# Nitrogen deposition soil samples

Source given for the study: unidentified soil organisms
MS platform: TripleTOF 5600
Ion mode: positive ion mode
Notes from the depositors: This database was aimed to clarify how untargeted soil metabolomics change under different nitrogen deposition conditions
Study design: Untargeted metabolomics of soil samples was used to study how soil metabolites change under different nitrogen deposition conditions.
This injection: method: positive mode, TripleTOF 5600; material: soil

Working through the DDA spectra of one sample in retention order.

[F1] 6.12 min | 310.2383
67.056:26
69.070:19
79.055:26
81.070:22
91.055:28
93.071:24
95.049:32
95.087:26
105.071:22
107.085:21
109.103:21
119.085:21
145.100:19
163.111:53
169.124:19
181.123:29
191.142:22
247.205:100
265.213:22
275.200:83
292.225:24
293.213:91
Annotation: Main product ions: 293.213 C18H29O3+, 247.205 C17H27O+. Composition C18H32NO3+; not identified further.

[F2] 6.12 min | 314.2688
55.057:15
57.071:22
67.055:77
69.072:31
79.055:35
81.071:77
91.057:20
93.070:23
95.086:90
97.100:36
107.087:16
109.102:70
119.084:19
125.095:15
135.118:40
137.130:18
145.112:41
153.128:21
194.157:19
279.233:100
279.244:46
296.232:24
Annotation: Peaks explained: 279.233 C18H31O2+, 95.086 C7H11+, 67.055 C5H7+. Composition C18H36NO3+; not identified further.

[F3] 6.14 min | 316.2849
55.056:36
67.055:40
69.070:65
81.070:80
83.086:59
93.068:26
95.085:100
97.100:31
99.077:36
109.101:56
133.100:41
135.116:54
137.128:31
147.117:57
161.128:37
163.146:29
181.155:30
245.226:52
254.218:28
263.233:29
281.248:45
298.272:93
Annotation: Assigned ions: 298.272 C18H36NO2+, 147.117 C11H15+, 95.085 C7H11+, 83.086 C6H11+, 81.070 C6H9+, 69.070 C5H9+. Composition C18H38NO3+; not identified further.

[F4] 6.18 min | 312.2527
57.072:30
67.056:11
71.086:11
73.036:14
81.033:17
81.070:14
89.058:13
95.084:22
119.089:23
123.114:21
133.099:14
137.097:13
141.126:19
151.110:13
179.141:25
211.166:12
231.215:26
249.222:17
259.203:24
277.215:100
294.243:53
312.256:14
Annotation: Composition C18H34NO3+; not identified further.

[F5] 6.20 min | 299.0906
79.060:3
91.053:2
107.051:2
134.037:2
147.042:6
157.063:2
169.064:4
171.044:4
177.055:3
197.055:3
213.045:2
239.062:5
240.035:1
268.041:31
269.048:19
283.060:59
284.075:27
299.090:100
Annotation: Main product ions: 283.060 C16H11O5+, 269.048 C15H9O5+, 177.055 C10H9O3+, 171.044 C11H7O2+, 169.064 C12H9O+. Ion C17H15O5+, likely [M+H]+ of C17H14O5; structure open.

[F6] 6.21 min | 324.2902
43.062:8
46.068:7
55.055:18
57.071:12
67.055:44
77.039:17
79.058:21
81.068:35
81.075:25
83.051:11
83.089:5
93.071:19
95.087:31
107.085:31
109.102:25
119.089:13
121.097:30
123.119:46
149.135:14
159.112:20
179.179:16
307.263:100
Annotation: Composition C20H38NO2+; not identified further.

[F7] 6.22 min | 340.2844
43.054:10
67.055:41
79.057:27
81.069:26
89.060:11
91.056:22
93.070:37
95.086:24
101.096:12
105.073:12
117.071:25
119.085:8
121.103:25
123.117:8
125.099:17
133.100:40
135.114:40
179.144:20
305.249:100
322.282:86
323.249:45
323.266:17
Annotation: Peaks explained: 305.249 C20H33O2+, 133.100 C10H13+, 93.070 C7H9+, 67.055 C5H7+. Composition C20H38NO3+; not identified further.

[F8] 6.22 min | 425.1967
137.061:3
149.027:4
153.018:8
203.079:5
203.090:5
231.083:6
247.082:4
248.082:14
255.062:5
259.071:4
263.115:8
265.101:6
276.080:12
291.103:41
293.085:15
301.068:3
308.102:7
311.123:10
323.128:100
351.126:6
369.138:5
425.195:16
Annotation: Composition C25H29O6+; not identified further.

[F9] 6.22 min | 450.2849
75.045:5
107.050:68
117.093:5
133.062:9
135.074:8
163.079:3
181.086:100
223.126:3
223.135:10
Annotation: Fragments: 223.135 C13H19O3+, 181.086 C10H13O3+, 117.093 C6H13O2+, 107.050 C7H7O+, 75.045 C3H7O2+. Ion C25H40NO6+, likely [M+NH4]+ of C25H36O6; structure open. Class: Benzene and substituted derivatives.
Structure candidates for C25H36O6 [M+NH4]+, most likely first: CC(C)OCC(O)COc1ccc(Cc2ccc(OCC(O)COC(C)C)cc2)cc1 (in silico): 20% | not listed: 80%

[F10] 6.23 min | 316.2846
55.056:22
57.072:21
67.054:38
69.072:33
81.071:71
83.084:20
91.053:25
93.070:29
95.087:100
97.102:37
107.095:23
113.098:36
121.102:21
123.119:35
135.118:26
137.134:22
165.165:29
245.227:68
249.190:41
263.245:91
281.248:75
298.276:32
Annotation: Peaks explained: 281.248 C18H33O2+, 245.227 C18H29+, 95.087 C7H11+, 81.071 C6H9+. Composition C18H38NO3+; not identified further.

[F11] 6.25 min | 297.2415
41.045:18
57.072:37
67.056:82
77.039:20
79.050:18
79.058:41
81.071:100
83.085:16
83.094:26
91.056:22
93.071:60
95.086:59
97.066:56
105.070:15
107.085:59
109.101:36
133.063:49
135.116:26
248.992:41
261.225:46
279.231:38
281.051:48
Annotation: Fragments: 93.071 C7H9+, 81.071 C6H9+, 67.056 C5H7+. Composition C18H33O3+; not identified further.

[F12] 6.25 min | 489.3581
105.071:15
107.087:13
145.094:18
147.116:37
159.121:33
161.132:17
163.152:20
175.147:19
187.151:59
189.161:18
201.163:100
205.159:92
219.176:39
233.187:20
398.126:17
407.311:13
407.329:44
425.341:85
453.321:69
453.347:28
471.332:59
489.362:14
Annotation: Composition C30H49O5+; not identified further.
Structure candidates for C30H48O5 [M+H]+, most likely first: euscaphic acid, CC1CCC2(C(=O)O)CCC3(C)C(=CCC4C5(C)CC(O)C(O)C(C)(C)C5CCC43C)C2C1(C)O: 10% | CC1C(O)CC2(C(=O)O)CCC3(C)C(=CCC4C5(C)CC(O)C(O)C(C)(C)C5CCC43C)C2C1C: 4% | not listed: 86%

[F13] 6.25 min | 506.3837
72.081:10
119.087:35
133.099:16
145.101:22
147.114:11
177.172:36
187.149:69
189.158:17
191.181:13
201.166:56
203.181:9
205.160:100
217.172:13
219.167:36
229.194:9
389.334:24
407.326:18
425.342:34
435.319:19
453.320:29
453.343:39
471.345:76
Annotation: Composition C30H52NO5+; not identified further. Class: Prenol lipids.

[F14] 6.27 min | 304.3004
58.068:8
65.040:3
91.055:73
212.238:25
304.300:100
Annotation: [M]+ of C21H38N: Benzododecinium, CCCCCCCCCCCC[N+](C)(C)Cc1ccccc1, or an isomer much like it. Class: Benzene and substituted derivatives.
Structure candidates for C21H38N [M]+, most likely first: Benzododecinium, CCCCCCCCCCCC[N+](C)(C)Cc1ccccc1: 48% | not listed: 52%

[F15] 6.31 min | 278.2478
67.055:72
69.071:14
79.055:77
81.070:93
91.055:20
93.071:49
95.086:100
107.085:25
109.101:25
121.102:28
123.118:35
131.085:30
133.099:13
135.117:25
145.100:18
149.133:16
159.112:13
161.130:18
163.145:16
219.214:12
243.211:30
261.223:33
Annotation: Composition C18H32NO+; not identified further.

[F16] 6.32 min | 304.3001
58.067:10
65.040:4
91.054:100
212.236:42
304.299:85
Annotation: Main product ions: 212.236 C14H30N+, 91.054 C7H7+, 58.067 C3H8N+. [M]+ of C21H38N: Benzododecinium, CCCCCCCCCCCC[N+](C)(C)Cc1ccccc1, or an isomer much like it. Class: Benzene and substituted derivatives.
Structure candidates for C21H38N [M]+, most likely first: Benzododecinium, CCCCCCCCCCCC[N+](C)(C)Cc1ccccc1: 48% | not listed: 52%

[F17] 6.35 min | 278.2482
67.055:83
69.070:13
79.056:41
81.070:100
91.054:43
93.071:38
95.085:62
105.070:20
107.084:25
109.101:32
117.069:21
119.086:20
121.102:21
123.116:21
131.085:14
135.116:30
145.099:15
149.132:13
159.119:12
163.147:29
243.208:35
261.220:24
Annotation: Fragments: 81.070 C6H9+, 67.055 C5H7+. Composition C18H32NO+; not identified further.

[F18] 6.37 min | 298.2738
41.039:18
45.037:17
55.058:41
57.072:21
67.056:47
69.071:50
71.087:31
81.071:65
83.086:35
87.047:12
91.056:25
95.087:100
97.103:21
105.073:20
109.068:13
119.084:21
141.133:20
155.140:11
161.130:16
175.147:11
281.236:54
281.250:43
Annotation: Composition C18H36NO2+; not identified further.

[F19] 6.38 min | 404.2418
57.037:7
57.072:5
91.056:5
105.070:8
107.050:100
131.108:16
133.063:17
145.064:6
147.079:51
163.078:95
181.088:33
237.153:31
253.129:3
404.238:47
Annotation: Composition C23H34NO5+; not identified further.

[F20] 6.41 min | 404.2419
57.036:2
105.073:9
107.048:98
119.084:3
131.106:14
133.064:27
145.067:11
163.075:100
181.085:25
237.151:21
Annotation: Composition C23H34NO5+; not identified further.

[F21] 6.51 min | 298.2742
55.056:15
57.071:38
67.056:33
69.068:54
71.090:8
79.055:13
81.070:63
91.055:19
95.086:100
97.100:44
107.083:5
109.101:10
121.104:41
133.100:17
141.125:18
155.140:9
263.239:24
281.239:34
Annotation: Fragment formulas: 263.239 C18H31O+, 97.100 C7H13+, 95.086 C7H11+, 91.055 C7H7+, 81.070 C6H9+, 57.071 C4H9+. Composition C18H36NO2+; not identified further.

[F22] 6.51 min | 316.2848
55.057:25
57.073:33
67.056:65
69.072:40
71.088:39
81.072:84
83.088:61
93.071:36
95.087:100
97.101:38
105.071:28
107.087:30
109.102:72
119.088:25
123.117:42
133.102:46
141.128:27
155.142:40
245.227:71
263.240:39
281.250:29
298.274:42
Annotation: Assigned ions: 109.102 C8H13+, 95.087 C7H11+, 81.072 C6H9+. Composition C18H38NO3+; not identified further.

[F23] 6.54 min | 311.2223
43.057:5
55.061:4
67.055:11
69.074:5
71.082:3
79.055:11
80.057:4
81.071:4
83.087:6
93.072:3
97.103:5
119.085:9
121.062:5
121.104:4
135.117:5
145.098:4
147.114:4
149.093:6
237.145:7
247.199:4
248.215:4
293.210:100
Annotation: Ion C18H31O4+, likely [M+H]+ of C18H30O4; structure open.

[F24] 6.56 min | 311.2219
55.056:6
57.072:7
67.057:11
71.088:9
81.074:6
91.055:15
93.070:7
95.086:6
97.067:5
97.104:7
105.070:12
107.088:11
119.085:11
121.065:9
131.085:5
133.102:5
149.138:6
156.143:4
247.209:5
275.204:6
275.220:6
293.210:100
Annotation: Composition C18H31O4+; not identified further.

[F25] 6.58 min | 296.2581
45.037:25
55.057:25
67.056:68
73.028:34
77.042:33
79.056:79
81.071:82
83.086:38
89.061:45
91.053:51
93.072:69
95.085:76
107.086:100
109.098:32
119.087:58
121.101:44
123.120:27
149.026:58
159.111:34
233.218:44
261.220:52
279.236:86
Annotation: Fragments: 119.087 C9H11+, 107.086 C8H11+, 95.085 C7H11+, 81.071 C6H9+, 79.056 C6H7+, 67.056 C5H7+. Composition C18H34NO2+; not identified further.
